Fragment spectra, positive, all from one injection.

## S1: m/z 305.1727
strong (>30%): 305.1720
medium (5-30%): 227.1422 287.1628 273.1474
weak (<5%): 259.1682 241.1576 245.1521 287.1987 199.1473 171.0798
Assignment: The ion is C18H25O4+. Estimated probability 1.00. Observed at 441 s.
Peak formulas, by exact mass: 305.1720 precursor; 287.1628 C18H23O3+; 273.1474 C17H21O3+; 259.1682 C17H23O2+; 245.1521 C16H21O2+; 241.1576 C17H21O+; 227.1422 C16H19O+; 199.1473 C15H19+; 171.0798 C12H11O+

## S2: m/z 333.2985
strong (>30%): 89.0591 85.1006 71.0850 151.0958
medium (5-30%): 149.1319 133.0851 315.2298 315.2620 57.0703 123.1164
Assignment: C19H41O4+; most likely C19H40O4 as [M+H]+. No structure assigned. Likely class: Organooxygen compounds. Estimated probability 0.98. Observed at 628 s.
Peak formulas, by exact mass: 151.0958 C6H15O4+; 149.1319 C11H17+; 123.1164 C9H15+; 85.1006 C6H13+; 71.0850 C5H11+; 57.0703 C4H9+
Ranked candidates for C19H40O4 [M+H]+: 0.44 2-[2-(2-tridecoxyethoxy)ethoxy]ethanol, CCCCCCCCCCCCCOCCOCCOCCO; 0.56 something else

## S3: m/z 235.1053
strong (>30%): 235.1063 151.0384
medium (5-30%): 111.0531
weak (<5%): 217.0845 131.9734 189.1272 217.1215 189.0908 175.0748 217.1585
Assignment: Not annotated. Observed at 48 s.

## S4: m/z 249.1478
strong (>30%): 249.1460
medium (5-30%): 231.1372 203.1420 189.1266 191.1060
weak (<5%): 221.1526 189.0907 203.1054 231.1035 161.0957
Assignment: No annotation. Observed at 379 s.

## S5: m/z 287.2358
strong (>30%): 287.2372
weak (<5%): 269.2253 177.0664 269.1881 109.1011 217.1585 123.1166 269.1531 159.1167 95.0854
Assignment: The ion is C20H31O+. Estimated probability 1.00. Observed at 643 s.
Peak formulas, by exact mass: 287.2372 precursor; 269.2253 C20H29+; 217.1585 C15H21O+; 159.1167 C12H15+; 123.1166 C9H15+; 109.1011 C8H13+; 95.0854 C7H11+
Ranked candidates for C20H30O [M+H]+: 0.07 C=CC1(C)CC=C2C(CCC3C(C)(C=O)CCCC23C)C1; 0.05 C=CC(C)=CCC1C(=C)CCC2C(C)(C=O)CCCC12C; 0.88 something else

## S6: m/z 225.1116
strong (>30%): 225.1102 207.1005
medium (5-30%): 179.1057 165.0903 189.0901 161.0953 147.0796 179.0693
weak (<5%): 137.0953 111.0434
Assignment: C12H17O4+; most likely C12H16O4 as [M+H]+. No structure assigned. Estimated probability 0.92. Observed at 227 s.
Peak formulas, by exact mass: 225.1102 precursor; 207.1005 C12H15O3+; 189.0901 C12H13O2+; 179.1057 C11H15O2+; 179.0693 C10H11O3+; 165.0903 C10H13O2+; 161.0953 C11H13O+; 147.0796 C10H11O+; 137.0953 C9H13O+; 111.0434 C6H7O2+

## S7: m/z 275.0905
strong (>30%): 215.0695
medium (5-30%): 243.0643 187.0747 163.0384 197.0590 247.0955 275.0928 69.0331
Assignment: The ion is C15H15O5+. Estimated probability 1.00. Observed at 393 s.
Peak formulas, by exact mass: 275.0928 precursor; 247.0955 C14H15O4+; 243.0643 C14H11O4+; 215.0695 C13H11O3+; 197.0590 C13H9O2+; 187.0747 C12H11O2+; 163.0384 C9H7O3+; 69.0331 C4H5O+

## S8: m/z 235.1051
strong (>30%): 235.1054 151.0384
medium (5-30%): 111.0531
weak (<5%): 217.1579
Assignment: Unassigned. Observed at 547 s.

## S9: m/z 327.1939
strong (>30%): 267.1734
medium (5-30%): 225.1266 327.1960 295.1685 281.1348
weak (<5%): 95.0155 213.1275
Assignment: The ion is C21H27O3+. Estimated probability 1.00. Observed at 582 s.
Peak formulas, by exact mass: 327.1960 precursor; 295.1685 C20H23O2+; 267.1734 C19H23O+; 225.1266 C16H17O+; 213.1275 C15H17O+

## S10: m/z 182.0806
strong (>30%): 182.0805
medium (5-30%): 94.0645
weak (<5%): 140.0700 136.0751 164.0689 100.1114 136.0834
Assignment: C9H12NO3+; most likely C9H11NO3 as [M+H]+. No structure assigned. Estimated probability 0.89. Observed at 191 s.
Peak formulas, by exact mass: 182.0805 precursor; 140.0700 C7H10NO2+; 136.0751 C8H10NO+; 94.0645 C6H8N+

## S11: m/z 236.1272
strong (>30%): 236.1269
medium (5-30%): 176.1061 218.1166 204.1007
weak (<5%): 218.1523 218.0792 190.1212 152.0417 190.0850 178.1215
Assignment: C13H18NO3+; most likely C13H17NO3 as [M+H]+. No structure assigned. Estimated probability 0.85. Observed at 126 s.
Peak formulas, by exact mass: 236.1269 precursor; 218.1166 C13H16NO2+; 204.1007 C12H14NO2+; 190.1212 C12H16NO+; 190.0850 C11H12NO2+; 178.1215 C11H16NO+; 176.1061 C11H14NO+

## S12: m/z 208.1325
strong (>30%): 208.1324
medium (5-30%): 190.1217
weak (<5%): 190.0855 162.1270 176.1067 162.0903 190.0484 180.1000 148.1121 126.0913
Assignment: The ion is C12H18NO2+. Estimated probability 1.00. Observed at 140 s.
Peak formulas, by exact mass: 208.1324 precursor; 190.1217 C12H16NO+; 176.1067 C11H14NO+; 162.1270 C11H16N+; 162.0903 C10H12NO+; 148.1121 C10H14N+; 126.0913 C7H12NO+

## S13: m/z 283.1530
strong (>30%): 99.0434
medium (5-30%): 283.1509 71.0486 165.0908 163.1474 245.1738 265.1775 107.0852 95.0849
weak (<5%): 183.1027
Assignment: The ion is C15H23O5+. Estimated probability 1.00. Observed at 414 s.
Peak formulas, by exact mass: 283.1509 precursor; 165.0908 C10H13O2+; 163.1474 C12H19+; 107.0852 C8H11+; 99.0434 C5H7O2+; 95.0849 C7H11+; 71.0486 C4H7O+
Ranked candidates for C15H22O5 [M+H]+: 0.08 artemisinin, CC1CCC2C(C)C(=O)OC3OC4(C)CCC1C32OO4; 0.05 2,5,8,11,14-Pentadecanepentone, CC(=O)CCC(=O)CCC(=O)CCC(=O)CCC(C)=O; 0.87 something else

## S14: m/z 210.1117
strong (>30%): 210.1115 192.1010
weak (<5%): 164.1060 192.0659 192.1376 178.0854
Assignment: C11H16NO3+; most likely C11H15NO3 as [M+H]+. No structure assigned. Estimated probability 0.95. Observed at 106 s.
Peak formulas, by exact mass: 210.1115 precursor; 192.1010 C11H14NO2+; 178.0854 C10H12NO2+; 164.1060 C10H14NO+

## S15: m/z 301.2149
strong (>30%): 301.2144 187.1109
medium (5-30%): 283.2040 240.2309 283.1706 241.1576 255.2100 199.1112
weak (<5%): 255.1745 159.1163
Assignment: The ion is C20H29O2+. Estimated probability 1.00. Observed at 559 s.
Peak formulas, by exact mass: 301.2144 precursor; 283.2040 C20H27O+; 255.2100 C19H27+; 241.1576 C17H21O+; 199.1112 C14H15O+; 187.1109 C13H15O+; 159.1163 C12H15+

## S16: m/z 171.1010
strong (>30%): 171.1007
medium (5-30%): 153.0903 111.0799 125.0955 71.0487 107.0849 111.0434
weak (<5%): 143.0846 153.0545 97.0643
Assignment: C9H15O3+; most likely C9H14O3 as [M+H]+. No structure assigned. Estimated probability 0.86. Observed at 208 s.
Peak formulas, by exact mass: 171.1007 precursor; 153.0903 C9H13O2+; 125.0955 C8H13O+; 111.0799 C7H11O+; 111.0434 C6H7O2+; 107.0849 C8H11+; 97.0643 C6H9O+; 71.0487 C4H7O+

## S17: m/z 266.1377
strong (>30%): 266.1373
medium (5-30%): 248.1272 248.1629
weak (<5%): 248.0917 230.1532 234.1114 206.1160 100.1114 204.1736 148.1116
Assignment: The ion is C14H20NO4+. Estimated probability 0.97. Observed at 150 s.
Peak formulas, by exact mass: 266.1373 precursor; 248.1272 C14H18NO3+; 234.1114 C13H16NO3+; 206.1160 C12H16NO2+; 148.1116 C10H14N+; 100.1114 C6H14N+

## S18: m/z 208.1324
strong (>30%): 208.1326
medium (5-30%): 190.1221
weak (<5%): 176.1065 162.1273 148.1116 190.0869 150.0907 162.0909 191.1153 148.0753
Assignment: The ion is C12H18NO2+. Estimated probability 1.00. Observed at 37 s.
Peak formulas, by exact mass: 208.1326 precursor; 190.1221 C12H16NO+; 176.1065 C11H14NO+; 162.1273 C11H16N+; 162.0909 C10H12NO+; 150.0907 C9H12NO+; 148.1116 C10H14N+; 148.0753 C9H10NO+

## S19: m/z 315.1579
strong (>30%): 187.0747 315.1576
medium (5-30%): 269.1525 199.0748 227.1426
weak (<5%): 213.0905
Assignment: The ion is C19H23O4+. Likely class: Prenol lipids. Estimated probability 1.00. Observed at 435 s.
Peak formulas, by exact mass: 315.1576 precursor; 269.1525 C18H21O2+; 227.1426 C16H19O+; 213.0905 C14H13O2+; 199.0748 C13H11O2+; 187.0747 C12H11O2+

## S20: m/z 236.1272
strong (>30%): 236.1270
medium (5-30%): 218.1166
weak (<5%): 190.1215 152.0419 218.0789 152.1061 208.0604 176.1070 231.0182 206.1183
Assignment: The ion is C13H18NO3+. Estimated probability 1.00. Observed at 90 s.
Peak formulas, by exact mass: 236.1270 precursor; 218.1166 C13H16NO2+; 190.1215 C12H16NO+; 176.1070 C11H14NO+; 152.1061 C9H14NO+

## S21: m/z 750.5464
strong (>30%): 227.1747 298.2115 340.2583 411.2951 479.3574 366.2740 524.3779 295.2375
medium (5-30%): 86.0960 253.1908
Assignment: C39H72N7O7+; most likely C39H71N7O7 as [M+H]+. No structure assigned. Likely class: Carboxylic acids and derivatives. Estimated probability 0.97. Observed at 563 s.
Peak formulas, by exact mass: 524.3779 C27H50N5O5+; 479.3574 C26H47N4O4+; 411.2951 C21H39N4O4+; 366.2740 C20H36N3O3+; 340.2583 C18H34N3O3+; 298.2115 C15H28N3O3+; 295.2375 C17H31N2O2+; 253.1908 C14H25N2O2+; 227.1747 C12H23N2O2+; 86.0960 C5H12N+
Ranked candidates for C39H71N7O7 [M+H]+: 0.13 CC(C)CC1NC(=O)C(C)NC(=O)C(CC(C)C)NC(=O)C(CC(C)C)NC(=O)C(CC(C)C)NC(=O)C(CC(C)C)NC(=O)C(CC(C)C)NC1=O (in silico); 0.87 something else

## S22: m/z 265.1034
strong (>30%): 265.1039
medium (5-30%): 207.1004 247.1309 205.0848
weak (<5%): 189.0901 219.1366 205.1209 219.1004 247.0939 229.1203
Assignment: The ion is C12H18NaO5+. This ion alone may not settle the call. Estimated probability 0.95. Observed at 270 s.
Peak formulas, by exact mass: 265.1039 precursor; 247.0939 C12H16NaO4+; 207.1004 C12H15O3+; 205.0848 C12H13O3+; 189.0901 C12H13O2+

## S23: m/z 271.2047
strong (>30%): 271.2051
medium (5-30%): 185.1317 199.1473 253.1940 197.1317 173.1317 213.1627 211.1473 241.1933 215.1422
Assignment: The ion is C19H27O+. Estimated probability 1.00. Observed at 496 s.
Peak formulas, by exact mass: 271.2051 precursor; 253.1940 C19H25+; 241.1933 C18H25+; 215.1422 C15H19O+; 213.1627 C16H21+; 211.1473 C16H19+; 199.1473 C15H19+; 197.1317 C15H17+; 185.1317 C14H17+; 173.1317 C13H17+

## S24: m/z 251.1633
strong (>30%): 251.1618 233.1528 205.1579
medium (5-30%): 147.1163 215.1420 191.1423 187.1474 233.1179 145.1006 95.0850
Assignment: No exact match. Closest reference: parthenolide, C=C1C(=O)OC2C1CCC(C)=CCCC1(C)OC21 ([M+H]+ 249.1485), shifted by +2.0157 (+H2). That gives C15H22O3 ([M+H]+). Likely change: two more hydrogens (a reduced form). The scaffold is a hypothesis. Observed at 423 s.
Peak formulas, by exact mass: 251.1618 precursor; 233.1528 C15H21O2+; 215.1420 C15H19O+; 205.1579 C14H21O+; 191.1423 C13H19O+; 187.1474 C14H19+; 147.1163 C11H15+; 145.1006 C11H13+; 95.0850 C7H11+

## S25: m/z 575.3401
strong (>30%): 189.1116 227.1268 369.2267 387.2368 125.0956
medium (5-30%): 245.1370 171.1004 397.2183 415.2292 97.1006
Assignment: C29H51O11+; most likely C29H50O11 as [M+H]+. No structure assigned. Estimated probability 0.93. Observed at 503 s.
Peak formulas, by exact mass: 387.2368 C20H35O7+; 369.2267 C20H33O6+; 245.1370 C12H21O5+; 227.1268 C12H19O4+; 189.1116 C9H17O4+; 171.1004 C9H15O3+; 125.0956 C8H13O+; 97.1006 C7H13+

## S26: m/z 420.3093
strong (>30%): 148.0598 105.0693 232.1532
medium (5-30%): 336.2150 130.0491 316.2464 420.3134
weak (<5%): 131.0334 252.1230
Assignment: C25H42NO4+; most likely C25H41NO4 as [M+H]+. No structure assigned. Likely class: Carboxylic acids and derivatives. Estimated probability 0.77. Observed at 519 s.
Peak formulas, by exact mass: 420.3134 precursor; 336.2150 C19H30NO4+; 316.2464 C17H34NO4+; 232.1532 C11H22NO4+; 148.0598 C5H10NO4+; 131.0334 C5H7O4+; 130.0491 C5H8NO3+; 105.0693 C8H9+

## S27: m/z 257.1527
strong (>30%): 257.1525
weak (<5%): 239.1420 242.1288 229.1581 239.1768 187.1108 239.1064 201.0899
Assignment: The ion is C17H21O2+. Estimated probability 0.97. Observed at 533 s.
Peak formulas, by exact mass: 257.1525 precursor; 242.1288 C16H18O2+•; 239.1420 C17H19O+; 229.1581 C16H21O+; 201.0899 C13H13O2+; 187.1108 C13H15O+

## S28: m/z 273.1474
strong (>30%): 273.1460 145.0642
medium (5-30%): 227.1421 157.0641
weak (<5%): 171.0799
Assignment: The ion is C17H21O3+. Likely class: Prenol lipids. Estimated probability 1.00. Observed at 466 s.
Peak formulas, by exact mass: 273.1460 precursor; 227.1421 C16H19O+; 171.0799 C12H11O+; 157.0641 C11H9O+; 145.0642 C10H9O+

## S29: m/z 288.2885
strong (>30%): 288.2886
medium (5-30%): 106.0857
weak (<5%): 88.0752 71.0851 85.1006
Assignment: The ion is C17H38NO2+. Estimated probability 1.00. Observed at 443 s.
Peak formulas, by exact mass: 288.2886 precursor; 85.1006 C6H13+; 71.0851 C5H11+

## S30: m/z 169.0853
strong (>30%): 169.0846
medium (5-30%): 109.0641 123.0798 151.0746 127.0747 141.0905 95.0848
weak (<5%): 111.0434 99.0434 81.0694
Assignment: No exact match. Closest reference: 3,4-dihydroxyphenylglycol, OCC(O)c1ccc(O)c(O)c1 ([M+H-H2O]+ 153.0546), shifted by +16.0313 (+CH4). Ion formula C9H13O3+. The formula is firmer than the structure. Observed at 206 s.
Peak formulas, by exact mass: 169.0846 precursor; 151.0746 C9H11O2+; 141.0905 C8H13O2+; 127.0747 C7H11O2+; 123.0798 C8H11O+; 111.0434 C6H7O2+; 109.0641 C7H9O+; 95.0848 C7H11+; 81.0694 C6H9+

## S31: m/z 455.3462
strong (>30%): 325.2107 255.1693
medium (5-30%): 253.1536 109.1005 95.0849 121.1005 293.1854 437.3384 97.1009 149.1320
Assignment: Tentative composition C25H47N2O5+. Estimated probability 0.82. Observed at 649 s.
Peak formulas, by exact mass: 325.2107 C17H29N2O4+; 255.1693 C13H23N2O3+; 253.1536 C13H21N2O3+; 149.1320 C11H17+; 121.1005 C9H13+; 109.1005 C8H13+; 97.1009 C7H13+; 95.0849 C7H11+

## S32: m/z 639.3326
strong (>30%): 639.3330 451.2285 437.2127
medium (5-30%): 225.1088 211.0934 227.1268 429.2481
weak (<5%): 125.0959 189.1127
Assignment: C31H52NaO12+; most likely C31H52O12 as [M+Na]+. No structure assigned. Likely class: Glycerolipids. Estimated probability 0.99. Observed at 546 s.
Peak formulas, by exact mass: 639.3330 precursor; 451.2285 C22H36NaO8+; 437.2127 C21H34NaO8+; 227.1268 C12H19O4+; 225.1088 C10H18NaO4+; 211.0934 C9H16NaO4+; 125.0959 C8H13O+

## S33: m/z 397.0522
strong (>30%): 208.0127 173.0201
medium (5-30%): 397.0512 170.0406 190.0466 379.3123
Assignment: Fluopyram, O=C(NCCc1ncc(C(F)(F)F)cc1Cl)c1ccccc1C(F)(F)F; C16H11ClF6N2O, [M+H]+. No standard was run. Likely class: Benzene and substituted derivatives. Estimated probability 0.94. Observed at 519 s.
Peak formulas, by exact mass: 397.0512 precursor; 208.0127 C8H6ClF3N+ (*CCc1ncc(C(F)(F)F)cc1Cl); 190.0466 C8H7F3NO+ (*NC(=O)c1ccccc1C(F)(F)F); 173.0201 C8H4F3O+ (*C(=O)c1ccccc1C(F)(F)F); 170.0406 C8H6F2NO+
Ranked candidates for C16H11ClF6N2O [M+H]+: 0.94 Fluopyram, O=C(NCCc1ncc(C(F)(F)F)cc1Cl)c1ccccc1C(F)(F)F; 0.06 something else

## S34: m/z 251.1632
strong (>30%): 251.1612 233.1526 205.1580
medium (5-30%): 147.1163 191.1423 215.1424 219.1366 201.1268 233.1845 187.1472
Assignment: Unknown. Observed at 465 s.

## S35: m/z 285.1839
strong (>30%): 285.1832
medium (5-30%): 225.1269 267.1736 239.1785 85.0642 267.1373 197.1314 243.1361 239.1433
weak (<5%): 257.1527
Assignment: The ion is C19H25O2+. Estimated probability 1.00. Observed at 516 s.
Peak formulas, by exact mass: 285.1832 precursor; 267.1736 C19H23O+; 257.1527 C17H21O2+; 243.1361 C16H19O2+; 239.1785 C18H23+; 225.1269 C16H17O+; 197.1314 C15H17+; 85.0642 C5H9O+

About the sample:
Source given for the study: environmental samples
Mass spectrometer: LTQ Orbitrap Elite
Material: sea spray aerosol on filter
Project: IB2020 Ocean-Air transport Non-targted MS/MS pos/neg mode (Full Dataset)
